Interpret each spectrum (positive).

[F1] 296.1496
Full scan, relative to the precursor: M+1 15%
77.876 1
77.934 2
78.047 1
79.055 6 C6H7+
91.055 1
101.060 1
103.055 9 C8H7+ loss of C7H15NO5
104.063 2
105.070 23 C8H9+ loss of C7H13NO5
113.060 10 C6H9O2+ loss of C9H13NO3
121.065 2
131.049 10 C9H7O+ loss of C6H15NO4
132.057 2
136.052 2
143.070 5 C7H11O3+ loss of C8H11NO2
145.066 1
149.060 38 C9H9O2+ loss of C6H13NO3
159.029 1
161.080 1
261.113 40 C15H17O4+ loss of H2O + NH3
279.123 100 C15H19O5+ loss of NH3
296.150 13 C15H22NO5+ precursor
-> Likely formula C15H18O5 ([M+NH4]+, ion C15H22NO5+). Estimated probability 0.96. tR 434 s.
Candidates for C15H18O5 [M+NH4]+, with the chance of each: 12% CC(CC(=O)CC(C)c1ccc(C(=O)O)cc1)C(=O)O (in silico); 88% none of these

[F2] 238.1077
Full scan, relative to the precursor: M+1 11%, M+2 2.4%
55.055 2 C4H7+ loss of C8H9NO4
59.050 1
87.045 26 C4H7O2+ loss of C8H9NO2
93.058 1
106.065 1
118.065 1
120.081 3 C8H10N+ loss of C4H6O4
122.061 1
124.076 1
134.917 1
137.047 2
137.107 1
138.111 1
152.071 35 C8H10NO2+ loss of C4H6O2
155.089 1
164.107 1
166.086 1
192.102 20 C11H14NO2+ loss of CH2O2
193.069 1
210.113 3 C11H16NO3+ loss of CO
214.049 1
238.108 100 C12H16NO4+ precursor
-> Composition C12H16NO4+; not identified further. Estimated probability 1.00. tR 435 s.

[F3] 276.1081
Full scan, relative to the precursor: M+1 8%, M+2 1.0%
53.040 2
55.019 1
56.050 2
60.045 2
68.050 2
69.034 4 C4H5O+
70.066 2
80.050 3
81.034 4
84.045 13 C4H6NO+ loss of C7H12O6
96.045 21 C5H6NO+ loss of C6H12O6
97.029 3
98.061 7 C5H8NO+ loss of C6H10O6
109.029 4 C6H5O2+ loss of C5H13NO5
126.055 30 C6H8NO2+ loss of C5H10O5
127.039 2
138.055 100 C7H8NO2+ loss of C4H10O5
144.066 22 C6H10NO3+ loss of C5H8O4
168.066 37 C8H10NO3+ loss of C3H8O4
186.076 35 C8H12NO4+ loss of C3H6O3
258.133 2
276.108 20 C11H18NO7+ precursor
-> Composition C11H18NO7+; not identified further. Likely class: Organooxygen compounds. Estimated probability 1.00. tR 456 s.

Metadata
Organism or sample type: Homo sapiens
Acquired on: Thermo Q Exactive HF hybrid Orbitrap
Preparation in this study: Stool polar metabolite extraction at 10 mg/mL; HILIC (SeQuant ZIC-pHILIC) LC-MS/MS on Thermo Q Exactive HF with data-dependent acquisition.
Clinical group: peanut allergic
Material: feces
This injection: chromatography: HILIC; SeQuant ZIC-pHILIC (150 x 2.1 mm,5um); allergic infant: Allergic 8 yrs
Data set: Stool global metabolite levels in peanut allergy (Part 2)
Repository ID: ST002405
